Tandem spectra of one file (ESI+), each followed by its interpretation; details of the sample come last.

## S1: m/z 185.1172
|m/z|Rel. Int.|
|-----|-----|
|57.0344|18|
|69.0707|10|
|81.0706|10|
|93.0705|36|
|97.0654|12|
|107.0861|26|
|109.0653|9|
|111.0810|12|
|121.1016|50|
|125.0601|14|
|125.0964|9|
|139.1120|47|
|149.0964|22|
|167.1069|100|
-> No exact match. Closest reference: Loliolide, CC1(C)CC(O)CC2(C)OC(=O)C=C12 ([M+H]+ 197.1172), shifted by -12.0000 (-C). Ion C10H17O3+, neutral C10H16O3. The link is tentative. Retention time: 694 s.

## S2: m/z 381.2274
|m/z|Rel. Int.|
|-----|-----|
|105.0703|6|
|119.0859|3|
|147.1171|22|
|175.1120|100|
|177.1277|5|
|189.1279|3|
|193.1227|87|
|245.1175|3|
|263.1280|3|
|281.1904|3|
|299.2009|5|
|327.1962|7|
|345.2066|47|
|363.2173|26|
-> The ion is C21H33O6+. Estimated probability 0.99. Retention time: 698 s.

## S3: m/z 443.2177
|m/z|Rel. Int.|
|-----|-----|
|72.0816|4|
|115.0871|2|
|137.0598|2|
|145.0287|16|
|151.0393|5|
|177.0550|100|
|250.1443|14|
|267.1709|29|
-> Level 3: related to the [M+H]+ ion of Diferuloyl putrescine, COc1cc(C=CC(=O)NCCCCNC(=O)C=Cc2ccc(O)c(OC)c2)ccc1O, with +H2 (+2.0157 Da). Likely C24H30N2O6, observed as [M+H]+. Likely change: two more hydrogens (a reduced form). The formula is firmer than the structure. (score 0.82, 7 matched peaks). Retention time: 698 s.

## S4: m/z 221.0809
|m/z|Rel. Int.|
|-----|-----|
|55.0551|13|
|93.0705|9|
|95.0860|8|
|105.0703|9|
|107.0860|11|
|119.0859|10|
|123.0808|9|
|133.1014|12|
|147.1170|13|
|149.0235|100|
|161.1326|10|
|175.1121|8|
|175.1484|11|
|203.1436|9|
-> The ion is C12H13O4+. Estimated probability 0.98. Retention time: 703 s.

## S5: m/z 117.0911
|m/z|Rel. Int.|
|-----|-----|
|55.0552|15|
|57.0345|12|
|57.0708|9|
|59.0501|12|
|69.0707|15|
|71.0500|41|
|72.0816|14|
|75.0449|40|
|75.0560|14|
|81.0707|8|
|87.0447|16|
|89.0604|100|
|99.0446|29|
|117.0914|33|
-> The ion is C6H13O2+. Estimated probability 1.00. Retention time: 707 s.

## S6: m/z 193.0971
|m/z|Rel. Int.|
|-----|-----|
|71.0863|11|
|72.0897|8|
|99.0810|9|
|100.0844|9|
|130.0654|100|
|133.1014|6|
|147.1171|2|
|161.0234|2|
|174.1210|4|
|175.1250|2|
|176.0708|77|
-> The ion is C10H13N2O2+. Estimated probability 0.99. Retention time: 708 s.
Ranked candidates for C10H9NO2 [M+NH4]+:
- 0.49 Indole-3-acetic acid, O=C(O)Cc1c[nH]c2ccccc12
- 0.51 other

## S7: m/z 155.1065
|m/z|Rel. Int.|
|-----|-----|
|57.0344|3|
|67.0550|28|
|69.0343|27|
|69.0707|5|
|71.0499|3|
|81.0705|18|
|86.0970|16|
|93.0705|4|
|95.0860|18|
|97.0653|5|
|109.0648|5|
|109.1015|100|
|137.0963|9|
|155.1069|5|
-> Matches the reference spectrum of FA 9:2: C9H14O2, ion [M+H]+. Retention time: 708 s.

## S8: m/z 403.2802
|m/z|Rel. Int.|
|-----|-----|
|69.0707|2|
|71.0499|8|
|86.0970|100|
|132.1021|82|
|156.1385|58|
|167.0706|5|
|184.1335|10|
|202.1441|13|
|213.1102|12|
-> The ion is C20H39N2O6+. Likely class: Carboxylic acids and derivatives. Estimated probability 0.99. Retention time: 709 s.
Ranked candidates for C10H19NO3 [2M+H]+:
- 0.21 C4:0 N-Acyl Leucine, CCCC(=O)NC(CC(C)C)C(=O)O
- 0.14 N-butyryl-isoleucine, CCCC(=O)NC(C(=O)O)C(C)CC
- 0.06 2-(butanoylamino)hexanoic acid, CCCCC(NC(=O)CCC)C(=O)O
- 0.59 other

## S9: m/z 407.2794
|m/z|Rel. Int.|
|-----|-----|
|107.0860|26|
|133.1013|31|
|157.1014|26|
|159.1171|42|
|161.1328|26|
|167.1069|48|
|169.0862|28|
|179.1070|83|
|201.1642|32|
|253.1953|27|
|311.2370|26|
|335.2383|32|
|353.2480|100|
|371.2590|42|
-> Likely formula C24H38O5 ([M+H]+, ion C24H39O5+). Estimated probability 0.98. Retention time: 718 s.

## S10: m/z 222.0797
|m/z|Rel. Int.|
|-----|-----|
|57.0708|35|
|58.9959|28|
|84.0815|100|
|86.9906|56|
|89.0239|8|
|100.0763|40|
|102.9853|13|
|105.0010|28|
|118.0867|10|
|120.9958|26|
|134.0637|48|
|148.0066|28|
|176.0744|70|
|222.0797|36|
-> Likely formula C8H15NO4S ([M+H]+, ion C8H16NO4S+). Estimated probability 0.91. Retention time: 720 s.

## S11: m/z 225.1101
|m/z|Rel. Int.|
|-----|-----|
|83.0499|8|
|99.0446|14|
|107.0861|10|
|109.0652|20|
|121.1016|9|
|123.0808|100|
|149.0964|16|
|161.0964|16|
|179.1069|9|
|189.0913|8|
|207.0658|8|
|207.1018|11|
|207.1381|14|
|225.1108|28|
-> Likely formula C10H18O4 ([M+Na]+, ion C10H18NaO4+). This ion alone may not settle the call. Estimated probability 0.91. Retention time: 721 s.

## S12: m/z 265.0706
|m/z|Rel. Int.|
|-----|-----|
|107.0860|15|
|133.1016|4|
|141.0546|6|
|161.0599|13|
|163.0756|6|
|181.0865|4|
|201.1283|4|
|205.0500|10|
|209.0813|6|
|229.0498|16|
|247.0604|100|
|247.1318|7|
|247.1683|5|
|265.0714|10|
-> Likely formula C13H12O6 ([M+H]+, ion C13H13O6+). Estimated probability 0.97. Retention time: 726 s.

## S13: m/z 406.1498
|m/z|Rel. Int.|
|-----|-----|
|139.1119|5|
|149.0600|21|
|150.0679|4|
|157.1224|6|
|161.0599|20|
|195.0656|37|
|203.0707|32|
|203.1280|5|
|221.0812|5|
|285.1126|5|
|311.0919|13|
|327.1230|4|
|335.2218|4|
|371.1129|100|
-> Likely formula C20H20O8 ([M+NH4]+, ion C20H24NO8+). Estimated probability 0.97. Retention time: 726 s.

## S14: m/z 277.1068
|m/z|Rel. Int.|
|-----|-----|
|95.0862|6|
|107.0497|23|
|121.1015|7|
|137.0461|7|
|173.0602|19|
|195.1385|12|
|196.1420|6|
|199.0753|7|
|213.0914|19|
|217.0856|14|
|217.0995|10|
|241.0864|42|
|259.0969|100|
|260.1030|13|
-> Likely formula C15H16O5 ([M+H]+, ion C15H17O5+). Estimated probability 0.92. Retention time: 726 s.

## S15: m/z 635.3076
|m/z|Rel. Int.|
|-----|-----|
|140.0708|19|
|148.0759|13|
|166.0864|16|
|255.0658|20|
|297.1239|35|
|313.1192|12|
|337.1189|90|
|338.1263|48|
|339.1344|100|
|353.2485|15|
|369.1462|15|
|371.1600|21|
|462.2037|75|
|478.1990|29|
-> Likely formula C34H42N4O8 ([M+H]+, ion C34H43N4O8+). Estimated probability 0.94. Retention time: 727 s.
Ranked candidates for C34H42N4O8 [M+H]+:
- 0.21 CCC1=C(C)C(Cc2[nH]c(C3c4[nH]c(CC5NC(=O)C(C)=C5CCO)c(C)c4C(=O)C3C(=O)OC)c(CCC(=O)O)c2C)NC1=O (in silico)
- 0.79 other

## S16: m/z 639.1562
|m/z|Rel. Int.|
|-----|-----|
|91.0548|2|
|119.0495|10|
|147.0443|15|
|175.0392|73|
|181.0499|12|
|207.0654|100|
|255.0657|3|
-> The ion is C28H31O17+. Likely class: Organooxygen compounds. Estimated probability 0.99. Retention time: 728 s.

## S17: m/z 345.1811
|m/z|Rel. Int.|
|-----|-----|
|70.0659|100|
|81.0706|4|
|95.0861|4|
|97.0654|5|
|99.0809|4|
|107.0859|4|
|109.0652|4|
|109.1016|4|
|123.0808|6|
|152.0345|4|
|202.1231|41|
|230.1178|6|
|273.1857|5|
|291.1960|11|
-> Likely formula C19H24N2O4 ([M+H]+, ion C19H25N2O4+). Estimated probability 0.93. Retention time: 731 s.

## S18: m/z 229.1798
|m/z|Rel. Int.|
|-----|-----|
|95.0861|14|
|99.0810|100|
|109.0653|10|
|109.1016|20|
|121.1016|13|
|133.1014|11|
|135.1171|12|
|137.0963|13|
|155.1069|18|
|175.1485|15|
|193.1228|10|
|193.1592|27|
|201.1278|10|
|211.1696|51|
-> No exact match. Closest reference: FA 18:2;O ([M+H]+ 297.2424), shifted by -68.0626 (-C5H8). So [M+H]+ of C13H24O3. The link is tentative. Retention time: 732 s.

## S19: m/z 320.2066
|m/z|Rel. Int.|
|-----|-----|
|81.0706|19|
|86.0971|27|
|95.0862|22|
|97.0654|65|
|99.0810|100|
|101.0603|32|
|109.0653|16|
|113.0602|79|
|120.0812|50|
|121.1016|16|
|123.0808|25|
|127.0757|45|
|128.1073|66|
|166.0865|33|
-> The ion is C15H30NO6+. Estimated probability 0.99. Retention time: 732 s.

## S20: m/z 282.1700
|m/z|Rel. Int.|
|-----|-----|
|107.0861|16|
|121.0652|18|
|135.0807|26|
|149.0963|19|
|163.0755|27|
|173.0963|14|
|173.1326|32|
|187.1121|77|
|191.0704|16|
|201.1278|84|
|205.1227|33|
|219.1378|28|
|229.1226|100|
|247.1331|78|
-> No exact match. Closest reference: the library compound, C=CC(C)(O)CCC=C(C)C1CC=C(C)C(=O)O1 ([M+NH4]+ 268.1907), shifted by +13.9793 (+O -H2). Ion C15H24NO4+, neutral C15H20O4. The formula is firmer than the structure. Retention time: 733 s.

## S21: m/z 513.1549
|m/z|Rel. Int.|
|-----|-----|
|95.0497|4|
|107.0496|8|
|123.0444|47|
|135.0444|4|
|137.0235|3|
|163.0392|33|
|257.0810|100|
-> The ion is C30H25O8+. Likely class: Isoflavonoids. Estimated probability 0.91. Retention time: 734 s.

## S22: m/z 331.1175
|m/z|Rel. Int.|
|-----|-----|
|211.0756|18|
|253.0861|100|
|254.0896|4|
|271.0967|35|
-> Likely formula C18H18O6 ([M+H]+, ion C18H19O6+). Estimated probability 0.90. Retention time: 735 s.
Ranked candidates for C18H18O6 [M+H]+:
- 0.30 O=C(O)CCc1ccc(O)c(-c2cc(CCC(=O)O)ccc2O)c1
- 0.22 O=C(O)CCc1ccc(Oc2cc(CCC(=O)O)ccc2O)cc1
- 0.48 other

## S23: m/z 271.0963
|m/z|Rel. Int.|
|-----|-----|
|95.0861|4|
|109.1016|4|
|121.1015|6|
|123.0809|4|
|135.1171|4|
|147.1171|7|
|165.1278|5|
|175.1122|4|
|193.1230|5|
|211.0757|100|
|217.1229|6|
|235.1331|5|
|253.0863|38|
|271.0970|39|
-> Tentative composition C16H15O4+. Estimated probability 0.77. Retention time: 737 s.

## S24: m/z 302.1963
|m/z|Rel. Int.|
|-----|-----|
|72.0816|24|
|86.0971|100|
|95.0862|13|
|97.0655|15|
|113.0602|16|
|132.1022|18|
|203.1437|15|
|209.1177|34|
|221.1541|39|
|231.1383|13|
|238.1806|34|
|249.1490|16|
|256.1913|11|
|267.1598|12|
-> Likely formula C15H27NO5 ([M+H]+, ion C15H28NO5+). Estimated probability 0.94. Retention time: 744 s.

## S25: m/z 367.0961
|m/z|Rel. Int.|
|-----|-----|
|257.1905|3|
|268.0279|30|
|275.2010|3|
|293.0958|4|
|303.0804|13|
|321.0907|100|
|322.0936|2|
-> Likely formula C16H18N2O6S ([M+H]+, ion C16H19N2O6S+). Likely class: Carboxylic acids and derivatives. Estimated probability 0.91. Retention time: 745 s.

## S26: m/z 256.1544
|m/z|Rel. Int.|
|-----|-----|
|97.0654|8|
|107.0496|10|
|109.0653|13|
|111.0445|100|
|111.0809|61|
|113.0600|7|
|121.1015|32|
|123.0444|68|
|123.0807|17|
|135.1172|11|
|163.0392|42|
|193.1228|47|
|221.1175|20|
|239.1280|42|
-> The ion is C13H22NO4+. Estimated probability 0.91. Retention time: 748 s.

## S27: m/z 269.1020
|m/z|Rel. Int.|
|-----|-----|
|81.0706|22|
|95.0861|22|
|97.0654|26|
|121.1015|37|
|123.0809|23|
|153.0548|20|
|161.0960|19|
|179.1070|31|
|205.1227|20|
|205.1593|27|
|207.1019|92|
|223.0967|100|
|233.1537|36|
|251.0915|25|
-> Likely formula C13H16O6 ([M+H]+, ion C13H17O6+). Estimated probability 0.76. Retention time: 748 s.

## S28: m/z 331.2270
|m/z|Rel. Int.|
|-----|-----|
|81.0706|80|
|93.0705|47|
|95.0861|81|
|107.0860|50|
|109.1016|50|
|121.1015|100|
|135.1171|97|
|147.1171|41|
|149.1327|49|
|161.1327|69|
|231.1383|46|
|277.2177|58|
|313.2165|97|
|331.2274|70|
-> The ion is C21H31O3+. Estimated probability 0.99. Retention time: 760 s.

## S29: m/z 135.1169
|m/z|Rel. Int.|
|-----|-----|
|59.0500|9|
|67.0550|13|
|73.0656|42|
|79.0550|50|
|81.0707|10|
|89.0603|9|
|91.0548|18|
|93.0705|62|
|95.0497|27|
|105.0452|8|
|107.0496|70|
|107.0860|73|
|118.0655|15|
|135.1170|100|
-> The ion is C10H15+. May be an in-source fragment. Estimated probability 1.00. Retention time: 767 s.

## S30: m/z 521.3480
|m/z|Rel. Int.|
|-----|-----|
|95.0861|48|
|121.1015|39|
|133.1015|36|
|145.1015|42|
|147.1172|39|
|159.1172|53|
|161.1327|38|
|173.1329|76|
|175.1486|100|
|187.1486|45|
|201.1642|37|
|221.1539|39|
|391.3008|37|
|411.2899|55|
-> The ion is C30H49O7+. Estimated probability 1.00. Retention time: 768 s.

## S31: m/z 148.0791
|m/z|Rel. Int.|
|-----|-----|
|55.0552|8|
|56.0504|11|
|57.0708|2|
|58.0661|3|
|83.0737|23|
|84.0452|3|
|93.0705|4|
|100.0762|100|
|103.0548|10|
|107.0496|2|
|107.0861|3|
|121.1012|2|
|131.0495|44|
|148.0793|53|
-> Likely formula C6H13NOS ([M+H]+, ion C6H14NOS+). Estimated probability 0.94. Retention time: 770 s.

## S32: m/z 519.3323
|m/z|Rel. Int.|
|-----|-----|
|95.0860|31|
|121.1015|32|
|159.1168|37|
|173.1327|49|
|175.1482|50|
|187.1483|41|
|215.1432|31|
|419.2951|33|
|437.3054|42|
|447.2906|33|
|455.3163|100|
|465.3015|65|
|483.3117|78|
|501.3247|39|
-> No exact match. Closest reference: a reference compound, CC1CCC2(C(=O)O)CCC3(C)C(=CCC4C5(C)C(O)C(O)C(O)C(C)(C)C5CCC43C)C2C1(C)O ([M+H]+ 505.3524), shifted by +13.9793 (+O -H2). Formula C30H46O7, [M+H]+. The scaffold is a hypothesis. Retention time: 772 s.

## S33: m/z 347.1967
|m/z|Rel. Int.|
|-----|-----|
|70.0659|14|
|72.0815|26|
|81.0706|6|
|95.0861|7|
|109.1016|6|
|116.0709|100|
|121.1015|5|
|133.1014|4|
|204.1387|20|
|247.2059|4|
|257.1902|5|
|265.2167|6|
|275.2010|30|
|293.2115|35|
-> Likely formula C19H26N2O4 ([M+H]+, ion C19H27N2O4+). Estimated probability 0.94. Retention time: 774 s.
Ranked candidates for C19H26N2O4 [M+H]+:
- 0.24 CC(C)C(NC(=O)CCc1ccccc1)C(=O)N1CCCC1C(=O)O
- 0.76 other

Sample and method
Source given for the study: C57BL/6
Mass spectrometer: Q-Exactive
Study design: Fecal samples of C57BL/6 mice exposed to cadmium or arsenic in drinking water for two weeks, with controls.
Method: nanoLC Q-Exactive positive DDA
Study: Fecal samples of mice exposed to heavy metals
